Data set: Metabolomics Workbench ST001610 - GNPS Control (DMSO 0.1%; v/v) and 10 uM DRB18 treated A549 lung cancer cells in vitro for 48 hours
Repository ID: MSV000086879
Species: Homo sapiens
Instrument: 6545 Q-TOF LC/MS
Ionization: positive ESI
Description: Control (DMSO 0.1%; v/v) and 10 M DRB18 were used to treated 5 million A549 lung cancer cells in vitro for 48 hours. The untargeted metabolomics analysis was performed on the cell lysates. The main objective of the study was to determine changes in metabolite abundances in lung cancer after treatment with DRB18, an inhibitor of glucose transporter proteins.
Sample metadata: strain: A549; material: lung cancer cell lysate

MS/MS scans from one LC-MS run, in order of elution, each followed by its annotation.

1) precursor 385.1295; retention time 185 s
136.0622(10000) "C5H6N5+ protonated adenine"; 134.0270(9165) "C4H8NO2S+"; 88.0210(1300) "C3H6NS+"; 130.0483(626); 135.0302(580); 84.0426(481); 137.0630(453); 136.0271(419);
250.0744(335); 99.0432(300) "C5H7O2+"
Assignment: Putatively S-adenosylhomocysteine (C14H20N6O5S, [M+H]+): Nc1ncnc2c1ncn2C1OC(CSCCC(N)C(=O)O)C(O)C1O

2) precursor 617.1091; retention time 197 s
470.0536(10000); 599.0965(4812) "C20H20FN8O11S+ loss of H2O"; 524.0638(2834) "C18H15FN7O9S+ loss of C2H7NO3"; 177.0344(2388); 488.0682(2341); 525.0673(2245); 74.0054(2191) "C2H4NS+"; 367.0199(2144);
617.1082(1825) "precursor"; 472.0559(1719)
Assignment: Level 4: C20H21FN8O12S | [M+H]+.

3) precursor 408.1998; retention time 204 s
126.0547(10000) "C6H8NO2+"; 204.0890(7046) "C11H12N2O2+•"; 138.0556(5264) "C7H8NO2+"; 144.0646(4883) "C6H10NO3+"; 186.0766(4817) "C8H12NO4+"; 205.1174(4558) "C8H17N2O4+"; 60.0438(4224) "C2H6NO+"; 152.0358(2856);
127.0552(1610); 187.1052(1338)
Assignment: Likely formula C16H29N3O9 ([M+H]+, ion C16H30N3O9+).
Ranked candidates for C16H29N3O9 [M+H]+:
- CC(=O)NC1C(OCC(N)C(=O)NC(C(=O)O)C(C)C)OC(CO)C(O)C1O (in silico) (20%)
- something else (80%)

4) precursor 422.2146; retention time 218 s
186.0760(10000) "C8H12NO4+"; 126.0555(8223) "C6H8NO2+"; 219.1347(6748) "C9H19N2O4+"; 204.0863(5938) "C8H14NO5+"; 138.0543(4719) "C7H8NO2+"; 144.0660(3591) "C6H10NO3+"; 74.0588(2446); 60.0448(2432) "C2H6NO+";
118.0864(2034) "C5H12NO2+"; 136.0617(1952)
Assignment: Likely formula C17H31N3O9 ([M+H]+, ion C17H32N3O9+). Class: Organooxygen compounds.
Ranked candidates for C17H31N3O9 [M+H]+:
- CC(=O)NC1C(OC(C)C(N)C(=O)NC(C(=O)O)C(C)C)OC(CO)C(O)C1O (in silico) (17%)
- something else (83%)

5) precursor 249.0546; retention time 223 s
203.0489(10000) "C7H11N2O3S+ loss of CH2O2"; 146.0277(7476) "C5H8NO2S+ loss of C3H5NO3"; 116.0162(5723) "C4H6NOS+ loss of C4H7NO4"; 100.0205(3237) "C4H6NS+ loss of C4H7NO5"; 162.0785(2178); 162.0250(1782); 76.0194(1504); 101.0250(1367);
157.0470(1019); 88.0367(870)
Assignment: Likely formula C8H12N2O5S ([M+H]+, ion C8H13N2O5S+).
Ranked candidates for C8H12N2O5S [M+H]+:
- CC1(C(=O)O)NC(C(=O)NCC(=O)O)CS1 (in silico) (17%)
- O=C(O)CNC(=O)C1CSCC(C(=O)O)N1 (in silico) (3%)
- something else (80%)

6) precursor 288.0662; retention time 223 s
242.0605(10000) "C9H12N3O3S+ loss of CH2O2"; 167.0269(1840) "C7H7N2OS+ loss of C3H7NO4"; 185.0376(1610) "C7H9N2O2S+ loss of C3H5NO3"; 196.0530(1573) "C8H10N3OS+ loss of C2H4O4"; 225.0318(1462) "C9H9N2O3S+ loss of CH5NO2"; 243.0625(1372); 196.0074(991); 139.0323(915) "C6H7N2S+ loss of C4H7NO5";
84.0451(892) "C4H6NO+"; 197.0535(854)
Assignment: Likely formula C10H13N3O5S ([M+H]+, ion C10H14N3O5S+). Class: Carboxylic acids and derivatives.
Ranked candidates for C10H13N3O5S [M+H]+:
- NC(CCc1nc(C(=O)NCC(=O)O)cs1)C(=O)O (34%)
- something else (66%)

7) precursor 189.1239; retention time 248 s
189.1243(10000) "precursor"; 86.0962(2571) "C5H12N+ loss of C3H5NO3"; 147.0543(222); 87.0993(221); 88.1012(145); 132.0085(131); 104.9968(74); 146.0221(72)
Assignment: Likely formula C8H16N2O3 ([M+H]+, ion C8H17N2O3+).
Ranked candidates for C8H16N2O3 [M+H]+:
- Gly-Leu, CC(C)CC(NC(=O)CN)C(=O)O (46%)
- something else (54%)

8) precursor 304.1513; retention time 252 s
72.0804(10000) "C4H10N+"; 175.1073(1321) "C7H15N2O3+ loss of C5H7NO3"; 84.0439(1176) "C4H6NO+"; 174.0752(1125) "C7H12NO4+ loss of C5H10N2O2"; 130.0510(670); 156.0670(512); 132.0088(475); 229.1177(440) "C10H17N2O4+ loss of C2H5NO2";
241.1228(350); 231.0441(340)
Assignment: Likely formula C12H21N3O6 ([M+H]+, ion C12H22N3O6+).
Ranked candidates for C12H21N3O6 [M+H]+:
- gamma-Glu-Val-Gly, CC(C)C(NC(=O)CCC(N)C(=O)O)C(=O)NCC(=O)O (11%)
- something else (89%)

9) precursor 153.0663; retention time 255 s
136.0384(10000) "C7H6NO2+ loss of NH3"; 153.0659(2360) "precursor"; 137.0422(1237); 82.0623(679); 108.0464(648); 92.0491(417) "C6H6N+ loss of CH3NO2"; 124.0577(383); 110.0346(272);
80.0502(266) "C5H6N+ loss of C2H3NO2"; 110.0565(189)
Assignment: Level 2: C7H8N2O2 | [M+H]+ | Cn1ccc(=O)c(C(=N)O)c1

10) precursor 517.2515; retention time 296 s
314.1710(10000) "C14H24N3O5+"; 217.1176(4424) "C9H17N2O4+"; 517.2512(1799) "precursor"; 315.1718(1635); 70.0644(1443) "C4H8N+"; 138.0551(773) "C7H8NO2+"; 126.0538(762); 218.1179(762) "C13H16NO2+";
195.1111(594); 144.0686(564)
Assignment: Likely formula C22H36N4O10 ([M+H]+, ion C22H37N4O10+).
Ranked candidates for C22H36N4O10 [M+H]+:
- CC(=O)NC1C(OC(C)C(NC(=O)C2CCCN2C(=O)C2CCCN2)C(=O)O)OC(CO)C(O)C1O (in silico) (22%)
- something else (78%)

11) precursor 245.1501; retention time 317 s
132.0661(10000) "C5H10NO3+ loss of C6H11NO"; 86.0959(7900) "C5H12N+ loss of C6H9NO4"; 87.1007(2135); 72.0808(1686) "C4H10N+ loss of C7H11NO4"; 102.0913(1595) "C5H12NO+ loss of C6H9NO3"; 62.0598(1528) "C2H8NO+ loss of C9H13NO3"; 84.0450(1236) "C4H6NO+ loss of C7H15NO3"; 86.0599(1143) "C4H8NO+ loss of C7H13NO3";
60.0421(907); 69.0701(867) "C5H9+ loss of C6H12N2O4"
Assignment: Likely formula C11H20N2O4 ([M+H]+, ion C11H21N2O4+).
Ranked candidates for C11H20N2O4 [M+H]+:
- CC(C)CC(N)C(=O)N1CC(O)CC1C(=O)O (36%)
- isoleucyl-hydroxyproline, CCC(C)C(N)C(=O)N1CC(O)CC1C(=O)O (22%)
- 4-(2-amino-3-methylpentanoyl)morpholine-3-carboxylic acid, CCC(C)C(N)C(=O)N1CCOCC1C(=O)O (8%)
- something else (34%)

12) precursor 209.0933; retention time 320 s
94.0649(10000) "C6H8N+ loss of C4H5NO3"; 146.0610(8496); 174.0577(6011); 136.0765(5908) "C8H10NO+ loss of C2H3NO2"; 150.0569(3884); 74.0237(3423) "C2H4NO2+ loss of C8H9NO"; 120.0423(2966); 147.0596(1514);
77.0400(1511); 132.0447(1348) "C8H6NO+ loss of C2H7NO2"
Assignment: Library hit: Kynurenine; C10H12N2O3; [M+H]+; Nc1ccccc1C(=O)CC(N)C(=O)O. No standard was run, so an isomer is possible.

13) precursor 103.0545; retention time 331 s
77.0385(10000) "C6H5+ loss of C2H2"; 103.0537(7178) "precursor"; 79.0536(1361); 78.0437(735); 51.0233(594) "C4H3+ loss of C4H4"; 60.0421(343); 60.9865(298); 60.0821(231);
58.9937(222); 61.0074(192)
Assignment: Composition C8H7+; not identified further.

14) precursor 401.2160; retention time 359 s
401.2152(10000) "precursor"; 116.0697(4763) "C5H10NO2+"; 286.1526(4355); 70.0645(4246) "C4H8N+"; 304.1596(3250); 255.1486(2522) "C14H17N5+•"; 112.0868(2351) "C5H10N3+"; 130.0511(1501);
72.0809(1433) "C4H10N+"; 115.0861(1267) "C5H11N2O+"
Assignment: Likely formula C16H28N6O6 ([M+H]+, ion C16H29N6O6+). Class: Polypeptides.

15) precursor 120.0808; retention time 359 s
120.0798(10000) "precursor"; 103.0538(9194) "C8H7+ loss of NH3"; 93.0695(2957) "C7H9+ loss of HCN"; 104.0583(2170); 77.0378(1746) "C6H5+ loss of C2H5N"; 80.0468(849); 91.0557(824); 102.0481(508);
58.9915(293); 78.0420(231)
Assignment: Composition C8H10N+; not identified further.

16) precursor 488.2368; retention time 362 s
129.1019(10000) "C6H13N2O+"; 152.0580(5635) "C7H8N2O2+•"; 136.0617(3494) "C5H6N5+"; 226.1185(2246) "C10H16N3O3+"; 244.1293(1873) "C10H18N3O4+"; 488.2424(1442); 348.0688(1036); 130.1053(897);
84.0819(768); 355.1556(699)
Assignment: Likely formula C20H33N5O9 ([M+H]+, ion C20H34N5O9+).
Ranked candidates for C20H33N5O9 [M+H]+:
- Ac-SDKP, CC(=O)NC(CO)C(=O)NC(CC(=O)O)C(=O)NC(CCCCN)C(=O)N1CCCC1C(=O)O (50%)
- NCCCCC(NC(=O)C(CC(=O)O)NC(=O)C(N)CCC(=O)O)C(=O)N1CCCC1C(=O)O (in silico) (6%)
- something else (44%)

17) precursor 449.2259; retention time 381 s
126.0545(10000) "C6H8NO2+"; 229.1192(4163) "C10H17N2O4+"; 246.1460(3796); 204.0882(1693) "C11H12N2O2+•"; 212.0919(1669) "C10H14NO4+"; 84.0426(1539); 187.1084(1500) "C8H15N2O3+"; 87.0532(1420);
200.1424(1276) "C14H18N+"; 132.1012(1074) "C6H14NO2+"
Assignment: Likely formula C18H32N4O9 ([M+H]+, ion C18H33N4O9+).
Ranked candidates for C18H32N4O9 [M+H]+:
- CC(=O)NC1C(NC(=O)CC(N)C(=O)NC(CC(C)C)C(=O)O)OC(CO)C(O)C1O (in silico) (10%)
- CCC(C)C(NC(=O)C(N)CC(=O)NC1OC(CO)C(O)C(O)C1NC(C)=O)C(=O)O (in silico) (3%)
- something else (87%)

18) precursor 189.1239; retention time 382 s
86.0965(10000) "C5H12N+ loss of C3H5NO3"; 132.1010(2573) "C6H14NO2+ loss of C2H3NO"; 143.1193(1407); 87.0993(737); 189.1227(612) "precursor"; 70.0648(511) "C4H8N+ loss of C4H9NO3"; 144.1196(247); 86.0717(166);
144.0106(126); 129.0638(114)
Assignment: Likely formula C8H16N2O3 ([M+H]+, ion C8H17N2O3+).
Ranked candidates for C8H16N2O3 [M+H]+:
- Gly-Ile, CCC(C)C(NC(=O)CN)C(=O)O (15%)
- Gly-Leu, CC(C)CC(NC(=O)CN)C(=O)O (12%)
- something else (73%)

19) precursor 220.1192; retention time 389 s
90.0547(10000) "C3H8NO2+ loss of C6H10O3"; 124.0759(2045) "C7H10NO+ loss of C2H8O4"; 72.0447(1860) "C3H6NO+ loss of C6H12O4"; 202.1068(1462) "C9H16NO4+ loss of H2O"; 85.0644(1350) "C5H9O+ loss of C4H9NO4"; 98.0228(1329) "C4H4NO2+ loss of C5H14O3"; 184.0973(1124) "C9H14NO3+ loss of 2 H2O"; 69.0707(1008) "C5H9+ loss of C4H9NO5";
116.0354(980); 57.0698(757) "C4H9+ loss of C5H9NO5"
Assignment: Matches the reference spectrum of pantothenic acid. Formula C9H17NO5, ion [M+H]+, structure C(O)(C(=O)NCCC(=O)O)C(C)(C)CO.

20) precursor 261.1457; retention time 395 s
86.0964(10000) "C5H12N+ loss of C6H9NO5"; 132.1025(8706) "C6H14NO2+ loss of C5H7NO3"; 197.1287(5239) "C10H17N2O2+ loss of CH2O2 + H2O"; 84.0437(5063) "C4H6NO+ loss of C7H15NO4"; 102.0544(3057) "C4H8NO2+ loss of C7H13NO3"; 129.0641(1174); 133.1017(890) "C10H13+ loss of CH8N2O5"; 85.0477(880);
243.1331(856) "C11H19N2O4+ loss of H2O"; 87.1005(841)
Assignment: Likely formula C11H20N2O5 ([M+H]+, ion C11H21N2O5+).
Ranked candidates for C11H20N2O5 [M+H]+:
- Glu-Leu, CC(C)CC(NC(=O)C(N)CCC(=O)O)C(=O)O (50%)
- glutamylisoleucine, CCC(C)C(NC(=O)C(N)CCC(=O)O)C(=O)O (4%)
- something else (46%)

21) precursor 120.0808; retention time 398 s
120.0808(10000) "precursor"; 103.0538(5610) "C8H7+ loss of NH3"; 93.0698(917) "C7H9+ loss of HCN"; 104.0586(910); 81.9365(865); 80.0534(813); 91.0551(495) "C7H7+ loss of CH3N"; 58.9910(445);
76.0193(263); 102.0510(261)
Assignment: Composition C8H10N+; not identified further. May be an in-source fragment.

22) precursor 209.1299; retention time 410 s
148.1121(10000) "C10H14N+ loss of CH3NO2"; 84.0813(4299) "C5H10N+ loss of C6H7NO2"; 82.0653(1340) "C5H8N+ loss of C6H9NO2"; 96.0800(1290) "C6H10N+ loss of C5H7NO2"; 133.0874(1057); 149.1142(853); 98.0968(814) "C6H12N+ loss of C5H5NO2"; 80.0491(568) "C5H6N+ loss of C6H11NO2";
72.0803(517) "C4H10N+ loss of C7H7NO2"; 56.0494(492) "C3H6N+ loss of C8H11NO2"
Assignment: Composition C11H17N2O2+; not identified further.

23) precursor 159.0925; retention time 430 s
132.0805(10000) "C9H10N+ loss of HCN"; 159.0919(4255) "precursor"; 142.0644(2690) "C10H8N+ loss of NH3"; 130.0647(1771) "C9H8N+ loss of CH3N"; 133.0846(984); 117.0559(532); 115.0541(506) "C9H7+ loss of CH4N2"; 116.0463(388);
103.0333(299); 97.9878(298)
Assignment: Likely formula C10H10N2 ([M+H]+, ion C10H11N2+).
Ranked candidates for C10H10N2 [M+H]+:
- 1,2,3,4-tetrahydropyrrolo[2,3-b]indole, c1ccc2c3c([nH]c2c1)NCC3 (15%)
- something else (85%)

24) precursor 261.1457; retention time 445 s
86.0960(10000) "C5H12N+ loss of C6H9NO5"; 84.0441(4246) "C4H6NO+ loss of C7H15NO4"; 132.1019(3557) "C6H14NO2+ loss of C5H7NO3"; 198.1139(1990); 130.0497(1816) "C5H8NO3+ loss of C6H13NO2"; 87.0995(1604); 102.0533(732); 244.1183(660) "C11H18NO5+ loss of NH3";
144.0798(511); 142.0489(393) "C6H8NO3+ loss of C5H13NO2"
Assignment: [M+H]+ of C11H20N2O5. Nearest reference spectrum gamma-Glutamylleucine, CC(C)CC(NC(=O)CCC(N)C(=O)O)C(=O)O; the fit is partial, so an isomer is as likely.

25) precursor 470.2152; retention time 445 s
126.0551(10000) "C6H8NO2+"; 204.0869(6396) "C8H14NO5+"; 267.1352(6250) "C13H19N2O4+"; 74.0596(6108) "C3H8NO+"; 138.0554(5884) "C7H8NO2+"; 186.0763(5415) "C8H12NO4+"; 144.0655(5127) "C6H10NO3+"; 166.0847(4102);
168.0633(1851); 70.0647(1376) "C4H8N+"
Assignment: Likely formula C21H31N3O9 ([M+H]+, ion C21H32N3O9+).
Ranked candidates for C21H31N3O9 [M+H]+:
- CC(=O)NC1C(OC(C)C(N)C(=O)NC(Cc2ccccc2)C(=O)O)OC(CO)C(O)C1O (in silico) (22%)
- something else (78%)

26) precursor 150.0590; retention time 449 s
56.0492(10000) "C3H6N+ loss of C2H6O2S"; 61.0109(5283) "C2H5S+ loss of C3H7NO2"; 104.0524(2571) "C4H10NS+ loss of CH2O2"; 133.0326(2301) "C5H9O2S+ loss of NH3"; 102.0544(2083) "C4H8NO2+ loss of CH4S"; 63.0043(1212); 150.0578(848) "precursor"; 62.0105(612);
85.0261(552); 74.0593(523) "C3H8NO+ loss of C2H4OS"
Assignment: Neutral formula C5H11NO2S ([M+H]+); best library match Methionine, SMILES CSCCC(N)C(=O)O.

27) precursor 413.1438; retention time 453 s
136.0619(10000) "C5H6N5+"; 162.0423(7905) "C8H6N2O2+•"; 281.1015(6909); 120.0646(1738) "C4H10NO3+"; 72.0807(857); 70.0674(809); 137.0681(804); 163.0427(756);
282.1009(734); 98.0326(696)
Assignment: Level 3: C15H20N6O8 | [M+H]+ | N6-Threonylcarbamoyladenosine or isomer | OC1C(CO)OC(n2cnc3c(NC(=O)NC(C(=O)O)C(C)O)ncnc32)C1O

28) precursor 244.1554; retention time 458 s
85.0289(10000) "C4H5O2+ loss of C8H17NO2"; 83.0494(1340) "C5H7O+ loss of C7H15NO3"; 185.0771(1274); 60.0775(499); 55.0544(475) "C4H7+ loss of C8H15NO4"; 101.0631(416); 84.0801(343) "C5H10N+ loss of C7H12O4"; 144.1000(287);
60.0448(271); 57.0322(260)
Assignment: CAR 5:1, C12H22NO4, [M]+ (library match).

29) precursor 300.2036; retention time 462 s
300.2029(10000) "precursor"; 283.1754(5068) "C12H27O7+ loss of NH3"; 284.1837(670); 89.0580(245); 133.0852(201); 74.0743(82); 284.0389(77); 283.3188(76)
Assignment: [M+NH4]+ of C12H26O7: Hexaethylene glycol, OCCOCCOCCOCCOCCOCCO.
Ranked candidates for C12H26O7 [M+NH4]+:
- Hexaethylene glycol, OCCOCCOCCOCCOCCOCCO (95%)
- something else (5%)

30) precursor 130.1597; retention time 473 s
57.0695(10000) "C4H9+ loss of C4H11N"; 130.1584(6865) "precursor"; 86.0060(5181); 74.0961(3450) "C4H12N+ loss of C4H8"; 58.0733(856); 86.0967(662) "C5H12N+ loss of C3H8"; 84.0420(606); 62.9296(500);
87.0541(475); 88.9808(396)
Assignment: Composition C8H20N+; not identified further.

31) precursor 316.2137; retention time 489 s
102.0912(10000) "C5H12NO+"; 316.2133(2476) "precursor"; 123.1172(2155) "C9H15+ loss of C7H15NO5"; 62.0595(817) "C2H8NO+"; 103.0941(749); 133.0526(703); 115.0366(464); 128.1055(336);
81.0672(213); 83.0859(196)
Assignment: Likely formula C16H29NO5 ([M+H]+, ion C16H30NO5+).
Ranked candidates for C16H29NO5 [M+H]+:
- COC(=O)CCC(=O)OCCN1C(C)(C)CC(O)CC1(C)C (11%)
- CC1(C)CC(OC(=O)CCCC(=O)O)CC(C)(C)N1CCO (in silico) (3%)
- COC(=O)CCC(=O)OC1CC(C)(C)N(CCO)C(C)(C)C1 (in silico) (3%)
- something else (83%)

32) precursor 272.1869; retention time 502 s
58.0654(10000) "C3H8N+"; 272.1880(2983) "precursor"; 123.1162(1692) "C9H15+ loss of C5H11NO4"; 84.0803(892) "C5H10N+ loss of C9H16O4"; 81.0703(818) "C6H9+ loss of C8H17NO4"; 140.1402(745); 59.0685(742); 115.0407(681);
219.0573(443); 124.1120(316)
Assignment: Likely formula C14H25NO4 ([M+H]+, ion C14H26NO4+).
Ranked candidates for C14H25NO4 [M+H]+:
- COC(=O)CCC(=O)OC1CC(C)(C)NC(C)(C)C1 (25%)
- CC1(C)CC(OC(=O)CCCC(=O)O)CC(C)(C)N1 (23%)
- CC(CC(=O)OC1CC(C)(C)NC(C)(C)C1)C(=O)O (4%)
- something else (48%)

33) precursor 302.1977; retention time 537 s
85.0286(10000) "C4H5O2+"; 99.0800(4932) "C6H11O+"; 302.1950(3533) "precursor"; 81.0693(3079) "C6H9+"; 60.0802(2568) "C3H10N+"; 86.0971(1962) "C5H12N+"; 100.0839(1205); 86.0300(1170);
123.0797(1037) "C8H11O+ loss of C7H17NO4"; 225.1118(950) "C12H17O4+ loss of C3H11NO"
Assignment: Fragments are those of a acylcarnitine. Mass fits CAR 8:1;O, C15H27NO5, as [M+H]+.

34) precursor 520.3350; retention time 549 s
89.0596(10000) "C4H9O2+"; 133.0861(8696) "C6H13O3+"; 177.1145(2058) "C11H15NO+•"; 87.0443(1202) "C4H7O2+"; 134.0897(626); 72.0809(501); 504.3063(467); 181.0974(437);
70.0649(413); 131.0698(407) "C6H11O3+"
Assignment: Composition C22H50NO12+; not identified further.

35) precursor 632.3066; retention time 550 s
110.0711(10000) "C5H8N3+"; 380.1953(5610); 632.2974(2478) "precursor"; 86.0952(2172); 381.1968(1801); 390.1754(1769); 527.2619(1559) "C26H35N6O6+ loss of C3H7NO3"; 285.1330(1350);
87.0996(732); 362.1829(674) "C17H24N5O4+"
Assignment: Likely formula C29H41N7O9 ([M+H]+, ion C29H42N7O9+).

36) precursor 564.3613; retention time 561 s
89.0598(10000) "C4H9O2+"; 133.0865(5781) "C6H13O3+"; 177.1117(3037) "C8H17O4+"; 87.0436(1450) "C4H7O2+"; 134.0875(790); 73.0651(631) "C4H9O+"; 70.0628(589); 221.1385(527) "C10H21O5+";
72.0837(441); 90.0630(353)
Assignment: Composition C24H54NO13+; not identified further.

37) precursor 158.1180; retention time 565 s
158.1180(10000) "precursor"; 86.0965(4666) "C5H12N+ loss of C3H4O2"; 83.0860(620) "C6H11+ loss of C2H5NO2"; 111.0797(577) "C7H11O+ loss of CH5NO"; 88.0914(465); 102.0571(296); 74.0583(267); 90.0561(182);
116.9767(112)
Assignment: Composition C8H16NO2+; not identified further.

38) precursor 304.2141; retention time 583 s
85.0284(10000) "C4H5O2+"; 304.2135(3633) "precursor"; 60.0808(1941) "C3H10N+"; 145.0490(1660) "C6H9O4+ loss of C9H21NO"; 125.0965(868) "C8H13O+ loss of C7H17NO4"; 103.0399(634) "C4H7O3+"; 86.0312(426); 144.1035(408);
227.1276(406) "C12H19O4+ loss of C3H11NO"; 245.1409(318)
Assignment: CAR 8:0;O, C15H29NO5, [M+H]+; acylcarnitine by its class-specific fragments.
